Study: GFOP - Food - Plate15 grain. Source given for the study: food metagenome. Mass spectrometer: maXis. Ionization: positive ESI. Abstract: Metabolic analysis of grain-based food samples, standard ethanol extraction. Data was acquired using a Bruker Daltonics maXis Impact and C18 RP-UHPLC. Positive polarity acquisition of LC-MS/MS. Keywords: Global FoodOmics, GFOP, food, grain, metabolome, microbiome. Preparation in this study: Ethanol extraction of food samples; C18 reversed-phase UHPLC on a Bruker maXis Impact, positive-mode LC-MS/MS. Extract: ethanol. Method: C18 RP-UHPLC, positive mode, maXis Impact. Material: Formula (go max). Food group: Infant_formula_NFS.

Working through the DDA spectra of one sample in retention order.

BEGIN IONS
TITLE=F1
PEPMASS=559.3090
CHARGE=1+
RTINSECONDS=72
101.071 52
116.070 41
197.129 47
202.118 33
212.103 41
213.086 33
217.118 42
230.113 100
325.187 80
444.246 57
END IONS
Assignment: C24H43N6O9+; most likely C24H42N6O9 as [M+H]+. No structure assigned. Confidence 1.00.
Structure candidates for C24H42N6O9 [M+H]+, most likely first: CCC(C)C(N)C(=O)NC(C(=O)NC(CCC(N)=O)C(=O)NC(C(=O)N1CCCC1C(=O)O)C(C)O)C(C)O (in silico): 0.11; CC(C)CC(N)C(=O)NC(C(=O)NC(CCC(N)=O)C(=O)NC(C(=O)N1CCCC1C(=O)O)C(C)O)C(C)O (in silico): 0.03; something else: 0.86
Peak assignments: 444.246 C19H34N5O7+; 230.113 C9H16N3O4+; 217.118 C9H17N2O4+; 213.086 C9H13N2O4+; 212.103 C9H14N3O3+; 202.118 C8H16N3O3+; 197.129 C10H17N2O2+; 116.070 C5H10NO2+; 101.071 C4H9N2O+

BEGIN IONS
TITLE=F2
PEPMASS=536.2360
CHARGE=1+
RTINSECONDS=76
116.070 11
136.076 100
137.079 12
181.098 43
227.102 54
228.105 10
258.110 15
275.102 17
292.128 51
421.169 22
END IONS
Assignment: C24H34N5O9+; most likely C24H33N5O9 as [M+H]+. No structure assigned. Confidence 1.00.
Structure candidates for C24H33N5O9 [M+H]+, most likely first: NC(=O)CCC(NC(=O)C(N)Cc1ccc(O)cc1)C(=O)NC(CCC(=O)O)C(=O)N1CCCC1C(=O)O (in silico): 0.23; something else: 0.77
Peak assignments: 421.169 C19H25N4O7+; 292.128 C14H18N3O4+; 275.102 C14H15N2O4+; 227.102 C10H15N2O4+; 136.076 C8H10NO+; 116.070 C5H10NO2+

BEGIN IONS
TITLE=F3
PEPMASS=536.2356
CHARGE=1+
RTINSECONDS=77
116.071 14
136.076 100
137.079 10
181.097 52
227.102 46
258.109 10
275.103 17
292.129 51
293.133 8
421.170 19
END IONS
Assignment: C24H34N5O9+; most likely C24H33N5O9 as [M+H]+. No structure assigned. Confidence 1.00.
Structure candidates for C24H33N5O9 [M+H]+, most likely first: NC(=O)CCC(NC(=O)C(N)Cc1ccc(O)cc1)C(=O)NC(CCC(=O)O)C(=O)N1CCCC1C(=O)O (in silico): 0.23; something else: 0.77
Peak assignments: 421.170 C19H25N4O7+; 292.129 C14H18N3O4+; 275.103 C14H15N2O4+; 258.109 C10H16N3O5+; 227.102 C10H15N2O4+; 181.097 C9H13N2O2+; 136.076 C8H10NO+; 116.071 C5H10NO2+

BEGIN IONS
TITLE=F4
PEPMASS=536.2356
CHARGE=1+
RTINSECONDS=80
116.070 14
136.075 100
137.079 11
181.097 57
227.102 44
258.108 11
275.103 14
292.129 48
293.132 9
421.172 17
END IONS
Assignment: C24H34N5O9+; most likely C24H33N5O9 as [M+H]+. No structure assigned. Confidence 1.00.
Structure candidates for C24H33N5O9 [M+H]+, most likely first: NC(=O)CCC(NC(=O)C(N)Cc1ccc(O)cc1)C(=O)NC(CCC(=O)O)C(=O)N1CCCC1C(=O)O (in silico): 0.23; something else: 0.77
Peak assignments: 421.172 C19H25N4O7+; 292.129 C14H18N3O4+; 275.103 C14H15N2O4+; 258.108 C10H16N3O5+; 227.102 C10H15N2O4+; 181.097 C9H13N2O2+; 136.075 C8H10NO+; 116.070 C5H10NO2+

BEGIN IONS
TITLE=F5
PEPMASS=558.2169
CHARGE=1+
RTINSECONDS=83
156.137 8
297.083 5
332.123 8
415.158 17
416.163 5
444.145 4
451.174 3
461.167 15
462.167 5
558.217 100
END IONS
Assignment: C24H33N5NaO9+; most likely C24H33N5O9 as [M+Na]+. No structure assigned. Another ion of the same compound would help confirm this. Confidence 0.91.
Peak assignments: 558.217 C24H33N5NaO9+ (precursor); 461.167 C21H25N4O8+; 451.174 C22H26N3NaO6+•; 415.158 C18H24N4NaO6+; 297.083 C11H13N4O6+

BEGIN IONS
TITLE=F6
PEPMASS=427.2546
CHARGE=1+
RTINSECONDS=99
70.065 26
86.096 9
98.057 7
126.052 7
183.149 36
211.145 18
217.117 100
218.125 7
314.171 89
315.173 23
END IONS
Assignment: C20H35N4O6+; most likely C20H34N4O6 as [M+H]+. No structure assigned. Class: Polypeptides. Confidence 0.97.
Structure candidates for C20H34N4O6 [M+H]+, most likely first: CC(C)CC(N)C(=O)N1CCCC1C(=O)N1CCCC1C(=O)NC(C(=O)O)C(C)O (in silico): 0.12; CCC(C)C(N)C(=O)N1CCCC1C(=O)N1CCCC1C(=O)NC(C(=O)O)C(C)O (in silico): 0.08; something else: 0.80
Peak assignments: 314.171 C14H24N3O5+; 217.117 C9H17N2O4+; 211.145 C11H19N2O2+; 183.149 C10H19N2O+; 86.096 C5H12N+; 70.065 C4H8N+

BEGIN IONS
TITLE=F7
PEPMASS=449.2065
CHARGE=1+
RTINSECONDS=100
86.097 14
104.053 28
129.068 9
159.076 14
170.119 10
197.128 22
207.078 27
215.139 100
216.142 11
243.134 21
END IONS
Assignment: C18H33N4O7S+; most likely C18H32N4O7S as [M+H]+. No structure assigned. Confidence 0.98.
Peak assignments: 243.134 C11H19N2O4+; 215.139 C10H19N2O3+; 197.128 C10H17N2O2+; 159.076 C6H11N2O3+; 104.053 C4H10NS+; 86.097 C5H12N+

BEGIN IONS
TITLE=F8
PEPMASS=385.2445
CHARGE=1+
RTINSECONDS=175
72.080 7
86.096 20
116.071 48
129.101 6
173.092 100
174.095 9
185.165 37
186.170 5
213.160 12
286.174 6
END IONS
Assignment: C18H33N4O5+; most likely C18H32N4O5 as [M+H]+. No structure assigned. Confidence 1.00.
Peak assignments: 213.160 C11H21N2O2+; 185.165 C10H21N2O+; 173.092 C7H13N2O3+; 129.101 C6H13N2O+; 116.071 C5H10NO2+; 86.096 C5H12N+; 72.080 C4H10N+

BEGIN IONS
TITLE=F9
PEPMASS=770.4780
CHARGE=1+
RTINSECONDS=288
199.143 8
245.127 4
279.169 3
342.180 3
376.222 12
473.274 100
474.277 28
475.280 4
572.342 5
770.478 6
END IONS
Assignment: C40H64N7O8+; most likely C40H63N7O8 as [M+H]+. No structure assigned. Confidence 0.96.
Structure candidates for C40H63N7O8 [M+H]+, most likely first: CC(C)CC(NC(=O)C(Cc1ccccc1)NC(=O)C1CCCN1C(=O)C1CCCN1C(=O)C(NC(=O)C(NC(=O)C(N)C(C)C)C(C)C)C(C)C)C(=O)O (in silico): 0.15; something else: 0.85
Peak assignments: 770.478 C40H64N7O8+ (precursor); 199.143 C10H19N2O2+

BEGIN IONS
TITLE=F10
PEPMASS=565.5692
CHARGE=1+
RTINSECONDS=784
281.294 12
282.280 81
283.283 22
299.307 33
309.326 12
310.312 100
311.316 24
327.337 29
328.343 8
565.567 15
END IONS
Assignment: C36H73N2O2+; most likely C36H72N2O2 as [M+H]+. No structure assigned. Class: Fatty Acyls. Confidence 0.99.
Structure candidates for C36H72N2O2 [M+H]+, most likely first: N-[2-(hexadecanoylamino)ethyl]octadecanamide, CCCCCCCCCCCCCCCCCC(=O)NCCNC(=O)CCCCCCCCCCCCCCC: 0.55; something else: 0.45
Peak assignments: 565.567 C36H73N2O2+ (precursor); 327.337 C20H43N2O+; 310.312 C20H40NO+; 309.326 C20H41N2+; 299.307 C18H39N2O+; 282.280 C18H36NO+; 281.294 C18H37N2+

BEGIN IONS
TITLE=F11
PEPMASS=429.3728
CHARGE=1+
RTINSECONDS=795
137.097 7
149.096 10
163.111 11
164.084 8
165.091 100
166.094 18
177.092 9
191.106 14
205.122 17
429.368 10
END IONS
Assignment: The ion is C29H49O2+. Confidence 0.98.
Structure candidates for C29H48O2 [M+H]+, most likely first: Cc1c(C)c2c(c(C)c1O)CCC(C)(C=CCC(C)CCCC(C)CCCC(C)C)O2: 0.26; something else: 0.74
Peak assignments: 429.368 C29H49O2+ (precursor); 205.122 C13H17O2+; 191.106 C12H15O2+; 177.092 C11H13O2+; 165.091 C10H13O2+; 163.111 C11H15O+; 149.096 C10H13O+; 137.097 C9H13O+
